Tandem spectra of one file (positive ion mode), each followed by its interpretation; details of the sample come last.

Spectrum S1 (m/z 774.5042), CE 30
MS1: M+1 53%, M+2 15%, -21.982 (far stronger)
633.4849, 100; 164.0079, 58 C2H8NNaO4P+; 120.9659, 36;
184.0733, 34; 731.4648, 27; 611.5033, 16 C40H67O4+;
327.2915, 13 C23H37N+•; 774.5041, 12 precursor; 185.0765, 10;
186.0780, 8; 634.4940, 8; 738.7178, 5;
676.8746, 5; 738.1135, 5; 223.7897, 5
ID: Ion formula C42H74NNaO8P+; adduct and structure open. Likely class: Glycerophospholipids. Observed at 11.0 min.

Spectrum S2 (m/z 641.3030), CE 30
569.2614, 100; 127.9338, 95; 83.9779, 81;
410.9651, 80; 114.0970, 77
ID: Not annotated. Observed at 11.0 min.

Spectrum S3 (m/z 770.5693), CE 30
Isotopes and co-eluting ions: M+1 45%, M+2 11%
184.0733, 100 C5H15NO4P+; 86.0962, 3
ID: Ion C43H81NO8P+, likely [M+H]+ of C43H80NO8P; structure open. Likely class: Glycerophospholipids. Observed at 11.0 min.

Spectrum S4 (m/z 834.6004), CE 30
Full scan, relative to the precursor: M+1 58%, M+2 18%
184.0732, 100 C5H15NO4P+
ID: Lipid PC 40:6 (C48H84NO8P, [M+H]+); chains and positions are not fixed. Observed at 11.0 min.

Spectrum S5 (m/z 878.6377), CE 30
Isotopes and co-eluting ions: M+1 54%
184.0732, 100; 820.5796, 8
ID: Unassigned. Observed at 11.0 min.

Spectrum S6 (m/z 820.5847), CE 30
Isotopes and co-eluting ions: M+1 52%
184.0734, 100 C5H15NO4P+; 86.0963, 3
ID: Ion C47H83NO8P+, likely [M+H]+ of C47H82NO8P; structure open. Likely class: Glycerophospholipids. Observed at 11.0 min.

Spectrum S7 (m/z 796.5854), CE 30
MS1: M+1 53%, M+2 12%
184.0734, 100 C5H15NO4P+; 86.0963, 3
ID: Ion formula probably C45H83NO8P+. Observed at 11.0 min.

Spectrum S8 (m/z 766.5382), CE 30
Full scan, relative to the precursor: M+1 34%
625.5185, 100 C41H69O4+; 626.5215, 11; 81.0699, 10 C6H9+;
95.0856, 9 C7H11+; 107.0857, 7 C8H11+; 184.0741, 7;
265.2527, 7 C18H33O+; 121.1008, 6 C9H13+; 133.1015, 5 C10H13+;
97.1010, 5 C7H13+; 135.1165, 5 C10H15+; 161.1330, 5 C12H17+;
109.1017, 4 C8H13+; 83.0856, 4 C6H11+; 93.0695, 4 C7H9+;
105.0701, 4; 91.0546, 3; 119.0857, 3;
123.1163, 3; 308.2948, 3; 147.1172, 3;
172.9693, 2; 280.3496, 2; 755.7556, 2
ID: Ion formula C43H77NO8P+; adduct and structure open. Likely class: Glycerophospholipids. Observed at 11.0 min.

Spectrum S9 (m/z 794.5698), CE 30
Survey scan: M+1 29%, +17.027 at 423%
184.0731, 100 C5H15NO4P+; 625.5211, 12 C44H67NO+•; 170.0573, 4;
751.1147, 3
ID: Ion C45H81NO8P+, likely [M+H]+ of C45H80NO8P; structure open. Observed at 11.0 min.

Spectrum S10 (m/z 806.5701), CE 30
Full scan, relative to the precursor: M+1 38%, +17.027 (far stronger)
184.0731, 100 C5H15NO4P+; 637.5192, 10 C42H69O4+; 353.3056, 8;
170.0577, 6 C4H13NO4P+; 86.0962, 4 C5H12N+; 121.1029, 3;
586.8500, 3; 303.1805, 2; 91.0543, 2;
268.3208, 2
ID: PC 38:6, C46H80NO8P, [M+H]+; phosphatidylcholine by its class-specific fragments. Observed at 11.0 min.

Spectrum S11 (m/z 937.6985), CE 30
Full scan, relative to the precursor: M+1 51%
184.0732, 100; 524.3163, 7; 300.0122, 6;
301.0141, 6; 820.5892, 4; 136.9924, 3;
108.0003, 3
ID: Unassigned. Observed at 11.0 min.

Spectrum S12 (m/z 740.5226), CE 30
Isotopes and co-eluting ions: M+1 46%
599.5029, 100 C39H67O4+; 600.5064, 12; 95.0853, 11 C7H11+;
81.0698, 7 C6H9+; 109.1009, 6 C8H13+; 119.0852, 5 C9H11+;
239.2368, 5 C16H31O+; 161.1324, 5 C12H17+; 105.0695, 4 C8H9+;
91.0540, 4 C7H7+; 83.0854, 4; 133.1010, 4;
121.1010, 4; 93.0697, 4; 330.2789, 3;
85.1011, 3; 123.1165, 3; 313.2732, 3;
107.0854, 3; 97.1009, 3; 79.0542, 2;
361.2732, 2; 131.0853, 2
ID: PE 36:4, C41H74NO8P, [M+H]+; phosphatidylethanolamine by its class-specific fragments. Only the total of carbons and double bonds is known. Observed at 11.0 min.

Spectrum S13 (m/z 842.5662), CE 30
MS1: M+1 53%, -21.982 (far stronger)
659.5005, 100; 146.9816, 46 C2H5NaO4P+; 783.4929, 31 C44H73NaO8P+ loss of C3H9N;
842.5647, 16 precursor; 637.5193, 9 C42H69O4+; 660.5043, 9;
353.3056, 6; 487.2208, 4; 784.4932, 3
ID: Ion C47H82NNaO8P+, likely [M+Na]+ of C47H82NO8P; structure open. Likely class: Glycerophospholipids. Observed at 11.0 min.

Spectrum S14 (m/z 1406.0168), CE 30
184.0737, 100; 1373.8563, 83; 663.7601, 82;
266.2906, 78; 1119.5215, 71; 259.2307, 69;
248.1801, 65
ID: Unknown. Observed at 11.0 min.

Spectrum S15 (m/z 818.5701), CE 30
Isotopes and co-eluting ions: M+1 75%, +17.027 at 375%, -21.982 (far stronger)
184.0733, 100; 635.4964, 49; 146.9822, 38 C2H5NaO4P+;
86.0963, 23 C5H12N+; 759.4890, 17; 613.5156, 11 C38H70NaO4+
ID: Ion formula C45H82NNaO8P+; adduct and structure open. Likely class: Glycerophospholipids. Observed at 11.0 min.

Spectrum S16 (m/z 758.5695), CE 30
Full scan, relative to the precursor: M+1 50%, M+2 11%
184.0734, 100 C5H15NO4P+; 86.0963, 3
ID: Lipid PC 34:2 (C42H80NO8P, [M+H]+); chains and positions are not fixed. Observed at 11.1 min.

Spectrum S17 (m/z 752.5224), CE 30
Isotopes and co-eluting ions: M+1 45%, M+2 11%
611.5018, 100 C40H67O4+; 327.2890, 63 C20H39O3+; 131.0857, 15 C10H11+;
95.0855, 14 C7H11+; 81.0698, 13 C6H9+; 109.1008, 10 C8H13+;
97.1012, 10 C7H13+; 612.5129, 9; 119.0857, 8 C9H11+;
123.1173, 7 C9H15+; 368.3510, 7 C23H46NO2+; 105.0698, 7 C8H9+;
325.2745, 7; 93.0698, 7 C7H9+; 79.0540, 5 C6H7+;
83.0852, 5 C6H11+; 145.1015, 5 C11H13+; 184.0732, 5;
588.5330, 5 C38H70NO3+; 97.0644, 5 C6H9O+; 91.0543, 4 C7H7+;
201.1651, 4; 617.7301, 4
ID: [M+H]+ of PE 37:5, C42H74NO8P (rule-based lipid annotation). Observed at 11.1 min.

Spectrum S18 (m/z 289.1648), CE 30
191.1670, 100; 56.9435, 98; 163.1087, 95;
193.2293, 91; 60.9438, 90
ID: Unassigned. Observed at 11.1 min.

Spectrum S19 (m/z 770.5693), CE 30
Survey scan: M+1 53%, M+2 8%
184.0734, 100 C5H15NO4P+; 86.0963, 3
ID: Ion C43H81NO8P+, likely [M+H]+ of C43H80NO8P; structure open. Observed at 11.1 min.

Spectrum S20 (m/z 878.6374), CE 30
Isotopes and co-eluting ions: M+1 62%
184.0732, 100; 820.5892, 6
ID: Not annotated. Observed at 11.1 min.

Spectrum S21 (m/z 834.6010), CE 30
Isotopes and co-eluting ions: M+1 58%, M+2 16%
184.0732, 100 C5H15NO4P+; 124.9998, 2
ID: Ion C48H85NO8P+, likely [M+H]+ of C48H84NO8P; structure open. Likely class: Glycerophospholipids. Observed at 11.1 min.

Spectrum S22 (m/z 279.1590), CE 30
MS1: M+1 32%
149.0232, 100 C8H5O3+; 272.0824, 14; 131.9546, 11
ID: Ion formula C16H23O4+; adduct and structure open. Likely class: Benzene and substituted derivatives. Observed at 11.1 min.
Candidates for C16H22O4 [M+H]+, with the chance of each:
Dibutyl phthalate, CCCCOC(=O)c1ccccc1C(=O)OCCCC 0.26
Octyl hydrogen phthalate, CCCCCCCCOC(=O)c1ccccc1C(=O)O 0.06
Diisobutyl phthalate, CC(C)COC(=O)c1ccccc1C(=O)OCC(C)C 0.05
none of these 0.63

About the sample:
Source: Caenorhabditis elegans
MS platform: Thermo Orbitrap ID-X Tribrid
Study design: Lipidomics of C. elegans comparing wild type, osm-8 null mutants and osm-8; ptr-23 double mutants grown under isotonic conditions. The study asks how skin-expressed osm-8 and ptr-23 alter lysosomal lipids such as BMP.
This injection: genotype: wild type; material: whole worms (day 1 adults); method: positive mode lipidomics, C18; medium: NGM plates with OP50, 51 mM NaCl; time: day 1 adult
Data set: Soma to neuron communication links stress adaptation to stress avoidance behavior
